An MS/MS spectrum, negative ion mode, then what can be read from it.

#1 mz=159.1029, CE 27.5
strong (>30%): 113.0974 [C7H13O- (loss of CH2O2)] 116.9287 159.1028 [C8H15O3- precursor]
medium (5-30%): 99.9260 97.0661 [C6H9O- (loss of C2H6O2)] 114.9493 73.0295 [C3H5O2- (loss of C5H10O)] 59.0138 [C2H3O2-]
weak (<5%): 87.0088 [C3H3O3- (loss of C5H12)] 111.0089 116.0508 71.0140 [C3H3O2- (loss of C5H12O)] 114.1008 117.9289 129.0196 99.0089 86.9545 101.0244 84.9387 57.0345 72.9930
Call: The ion is C8H15O3-.

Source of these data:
Organism listed for the study: Clematis chinensis
Acquired on: Q Exactive
Project: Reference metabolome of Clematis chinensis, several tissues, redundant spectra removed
